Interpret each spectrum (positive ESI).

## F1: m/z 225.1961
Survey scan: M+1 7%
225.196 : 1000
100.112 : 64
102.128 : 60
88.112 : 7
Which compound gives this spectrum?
C13H24N2O, seen as [M+H]+; assigned to Dicyclohexylurea, O=C(NC1CCCCC1)NC1CCCCC1. Class: Organic carbonic acids and derivatives. Confidence 0.92. It comes off at 15.2 min. CE 21.
Peak assignments: 225.196 C13H25N2O+ (precursor); 102.128 C6H16N+; 100.112 C6H14N+ from *NC1CCCCC1; 88.112 C5H14N+
Structure candidates for C13H24N2O [M+H]+, most likely first: Dicyclohexylurea, O=C(NC1CCCCC1)NC1CCCCC1, p=0.92; something else, p=0.08

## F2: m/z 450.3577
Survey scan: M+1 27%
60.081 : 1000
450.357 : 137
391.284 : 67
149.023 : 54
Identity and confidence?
Ion formula C27H48NO4+; adduct and structure open. Confidence 0.97. It comes off at 15.2 min. CE 21.
Peak assignments: 450.357 C27H48NO4+ (precursor); 391.284 C24H39O4+; 149.023 C8H5O3+; 60.081 C3H10N+

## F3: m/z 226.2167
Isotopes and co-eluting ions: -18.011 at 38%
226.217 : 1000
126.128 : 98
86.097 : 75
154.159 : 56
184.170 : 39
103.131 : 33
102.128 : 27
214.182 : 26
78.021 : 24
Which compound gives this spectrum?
Ion formula C14H28NO+; adduct and structure open. Confidence 0.98. It comes off at 15.2 min. CE 21.
Peak assignments: 226.217 C14H28NO+ (precursor); 184.170 C11H22NO+; 154.159 C10H20N+; 126.128 C8H16N+; 102.128 C6H16N+; 86.097 C5H12N+

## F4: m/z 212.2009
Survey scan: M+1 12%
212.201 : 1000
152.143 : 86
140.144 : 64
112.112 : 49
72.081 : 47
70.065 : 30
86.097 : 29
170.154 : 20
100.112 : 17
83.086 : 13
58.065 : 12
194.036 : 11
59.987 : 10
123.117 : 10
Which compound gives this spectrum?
Ion formula C13H26NO+; adduct and structure open. Confidence 0.99. It comes off at 15.2 min. CE 21.
Peak assignments: 212.201 C13H26NO+ (precursor); 170.154 C10H20NO+; 152.143 C10H18N+; 140.144 C9H18N+; 123.117 C9H15+; 112.112 C7H14N+; 100.112 C6H14N+; 86.097 C5H12N+; 83.086 C6H11+; 72.081 C4H10N+; 70.065 C4H8N+; 58.065 C3H8N+

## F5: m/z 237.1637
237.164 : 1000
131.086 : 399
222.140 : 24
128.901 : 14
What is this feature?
Ion formula C18H21+; adduct and structure open. Confidence 0.97. It comes off at 15.2 min. CE 21.
Peak assignments: 237.164 C18H21+ (precursor); 131.086 C10H11+

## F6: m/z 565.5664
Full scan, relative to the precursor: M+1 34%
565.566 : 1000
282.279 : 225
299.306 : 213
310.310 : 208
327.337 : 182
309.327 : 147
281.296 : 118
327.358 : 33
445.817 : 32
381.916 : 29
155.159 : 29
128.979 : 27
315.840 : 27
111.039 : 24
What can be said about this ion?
Ion formula C36H73N2O2+; adduct and structure open. Confidence 1.00. It comes off at 15.2 min. CE 21.
Peak assignments: 565.566 C36H73N2O2+ (precursor); 327.337 C20H43N2O+; 310.310 C20H40NO+; 309.327 C20H41N2+; 299.306 C18H39N2O+; 282.279 C18H36NO+; 281.296 C18H37N2+

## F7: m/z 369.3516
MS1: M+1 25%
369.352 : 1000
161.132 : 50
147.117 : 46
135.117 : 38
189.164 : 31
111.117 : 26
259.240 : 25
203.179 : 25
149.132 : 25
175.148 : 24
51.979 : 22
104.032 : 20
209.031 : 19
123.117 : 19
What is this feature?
Ion formula C27H45+; adduct and structure open. Confidence 0.94. It comes off at 15.2 min. CE 21.
Peak assignments: 369.352 C27H45+ (precursor); 203.179 C15H23+; 189.164 C14H21+; 175.148 C13H19+; 161.132 C12H17+; 149.132 C11H17+; 147.117 C11H15+; 135.117 C10H15+; 123.117 C9H15+; 111.117 C8H15+

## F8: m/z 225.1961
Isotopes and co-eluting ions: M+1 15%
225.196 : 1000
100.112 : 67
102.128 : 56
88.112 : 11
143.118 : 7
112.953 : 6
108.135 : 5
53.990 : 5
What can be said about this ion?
C13H24N2O, seen as [M+H]+; assigned to Dicyclohexylurea, O=C(NC1CCCCC1)NC1CCCCC1. Class: Organic carbonic acids and derivatives. Confidence 0.92. It comes off at 15.3 min. CE 21.
Peak assignments: 225.196 C13H25N2O+ (precursor); 143.118 C7H15N2O+ from *NC(=O)NC1CCCCC1; 102.128 C6H16N+; 100.112 C6H14N+ from *NC1CCCCC1; 88.112 C5H14N+
Structure candidates for C13H24N2O [M+H]+, most likely first: Dicyclohexylurea, O=C(NC1CCCCC1)NC1CCCCC1, p=0.92; something else, p=0.08

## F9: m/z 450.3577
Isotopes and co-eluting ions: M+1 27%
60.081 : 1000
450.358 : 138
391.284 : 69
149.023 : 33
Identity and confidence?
Ion formula C27H48NO4+; adduct and structure open. Confidence 0.97. It comes off at 15.3 min. CE 21.
Peak assignments: 450.358 C27H48NO4+ (precursor); 391.284 C24H39O4+; 60.081 C3H10N+

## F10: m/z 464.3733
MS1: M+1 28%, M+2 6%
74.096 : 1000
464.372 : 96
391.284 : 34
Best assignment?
Ion formula probably C28H50NO4+. Confidence 0.78. It comes off at 15.3 min. CE 21.
Peak assignments: 464.372 C28H50NO4+ (precursor); 74.096 C4H12N+

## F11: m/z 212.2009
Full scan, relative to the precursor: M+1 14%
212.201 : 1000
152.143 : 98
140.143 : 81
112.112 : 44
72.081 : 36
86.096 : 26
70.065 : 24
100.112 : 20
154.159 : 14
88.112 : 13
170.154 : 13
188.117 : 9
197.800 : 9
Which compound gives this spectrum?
Ion formula C13H26NO+; adduct and structure open. Confidence 0.99. It comes off at 15.4 min. CE 21.
Peak assignments: 212.201 C13H26NO+ (precursor); 170.154 C10H20NO+; 154.159 C10H20N+; 152.143 C10H18N+; 140.143 C9H18N+; 112.112 C7H14N+; 100.112 C6H14N+; 88.112 C5H14N+; 86.096 C5H12N+; 72.081 C4H10N+; 70.065 C4H8N+

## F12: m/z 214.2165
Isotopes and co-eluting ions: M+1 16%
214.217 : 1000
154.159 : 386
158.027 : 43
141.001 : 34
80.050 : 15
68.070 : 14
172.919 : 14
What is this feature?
Ion C13H28NO+, likely [M+H]+ of C13H27NO; structure open. Confidence 0.94. It comes off at 15.4 min. CE 21.
Peak assignments: 214.217 C13H28NO+ (precursor); 154.159 C10H20N+

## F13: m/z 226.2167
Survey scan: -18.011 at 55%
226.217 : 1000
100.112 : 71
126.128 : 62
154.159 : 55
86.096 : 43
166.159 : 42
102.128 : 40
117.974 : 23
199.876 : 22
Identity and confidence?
Ion formula probably C14H28NO+. Confidence 0.84. It comes off at 15.4 min. CE 21.
Peak assignments: 226.217 C14H28NO+ (precursor); 166.159 C11H20N+; 154.159 C10H20N+; 126.128 C8H16N+; 102.128 C6H16N+; 100.112 C6H14N+; 86.096 C5H12N+

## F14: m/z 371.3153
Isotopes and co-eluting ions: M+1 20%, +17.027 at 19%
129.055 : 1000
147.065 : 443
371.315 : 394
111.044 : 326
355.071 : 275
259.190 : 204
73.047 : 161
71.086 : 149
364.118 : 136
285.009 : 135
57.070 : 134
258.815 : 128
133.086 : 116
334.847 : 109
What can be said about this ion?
C22H42O4, [M+H]+: Di(2-ethylhexyl) adipate or an isomer (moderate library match). C(CCC)C(CC)COC(=O)CCCCC(=O)OCC(CC)CCCC. It comes off at 15.4 min. CE 21.
Peak assignments: 371.315 C22H43O4+ (precursor); 259.190 C14H27O4+; 147.065 C6H11O4+; 129.055 C6H9O3+; 111.044 C6H7O2+; 71.086 C5H11+; 57.070 C4H9+

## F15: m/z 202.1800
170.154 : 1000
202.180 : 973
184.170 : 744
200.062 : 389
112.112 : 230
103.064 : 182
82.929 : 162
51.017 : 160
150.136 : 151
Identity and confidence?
Ion C11H24NO2+, likely [M+H]+ of C11H23NO2; structure open. Confidence 0.95. It comes off at 15.4 min. CE 21.
Peak assignments: 202.180 C11H24NO2+ (precursor); 184.170 C11H22NO+; 170.154 C10H20NO+; 112.112 C7H14N+
Structure candidates for C11H23NO2 [M+H]+, most likely first: 11-aminoundecanoicacid, NCCCCCCCCCCC(=O)O, p=0.11; something else, p=0.89

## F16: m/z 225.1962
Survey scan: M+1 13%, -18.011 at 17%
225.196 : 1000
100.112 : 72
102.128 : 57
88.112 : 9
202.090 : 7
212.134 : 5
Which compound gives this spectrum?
C13H24N2O, seen as [M+H]+; assigned to Dicyclohexylurea, O=C(NC1CCCCC1)NC1CCCCC1. Confidence 0.92. It comes off at 15.4 min. CE 21.
Peak assignments: 225.196 C13H25N2O+ (precursor); 102.128 C6H16N+; 100.112 C6H14N+ from *NC1CCCCC1; 88.112 C5H14N+
Structure candidates for C13H24N2O [M+H]+, most likely first: Dicyclohexylurea, O=C(NC1CCCCC1)NC1CCCCC1, p=0.92; something else, p=0.08

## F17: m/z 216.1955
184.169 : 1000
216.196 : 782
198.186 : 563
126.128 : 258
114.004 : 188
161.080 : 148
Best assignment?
Ion C12H26NO2+, likely [M+H]+ of C12H25NO2; structure open. Confidence 0.89. It comes off at 15.5 min. CE 21.
Peak assignments: 216.196 C12H26NO2+ (precursor); 198.186 C12H24NO+; 184.169 C11H22NO+; 126.128 C8H16N+

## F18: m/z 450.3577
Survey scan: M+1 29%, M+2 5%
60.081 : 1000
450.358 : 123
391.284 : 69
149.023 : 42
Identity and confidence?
Ion formula C27H48NO4+; adduct and structure open. Confidence 0.97. It comes off at 15.5 min. CE 21.
Peak assignments: 450.358 C27H48NO4+ (precursor); 391.284 C24H39O4+; 149.023 C8H5O3+; 60.081 C3H10N+

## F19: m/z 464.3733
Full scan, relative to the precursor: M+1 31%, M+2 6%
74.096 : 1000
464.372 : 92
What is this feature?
Ion formula probably C28H50NO4+. Confidence 0.78. It comes off at 15.5 min. CE 21.
Peak assignments: 464.372 C28H50NO4+ (precursor); 74.096 C4H12N+

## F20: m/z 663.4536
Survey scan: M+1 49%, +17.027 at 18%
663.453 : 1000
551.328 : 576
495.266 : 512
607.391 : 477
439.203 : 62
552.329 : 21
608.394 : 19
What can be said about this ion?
Tris(2,4-di-tert-butylphenyl)phosphate, C42H63O4P, [M+H]+, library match (level 2). SMILES CC(C)(C)c1cc(C(C)(C)C)ccc1OP(=O)(Oc1ccc(C(C)(C)C)cc1C(C)(C)C)Oc1ccc(C(C)(C)C)cc1C(C)(C)C Isomers are not excluded. It comes off at 15.5 min. CE 21.
Peak assignments: 663.453 C42H64O4P+ (precursor); 607.391 C38H56O4P+; 551.328 C34H48O4P+; 495.266 C30H40O4P+; 439.203 C26H32O4P+

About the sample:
Organism: Homo sapiens; human cytomegalovirus
MS platform: Thermo Orbitrap Exploris 240
Run details: time: 72 hours post infection; method: positive mode, reversed phase C18; treatment: HCMV infection with vehicle (water); material: cultured primary fibroblast cells; strain: primary human foreskin fibroblasts (HFF); chromatography: Reversed phase; Phenomenex Kinetex C18 (100 x 2.1mm,2.6um)
Study: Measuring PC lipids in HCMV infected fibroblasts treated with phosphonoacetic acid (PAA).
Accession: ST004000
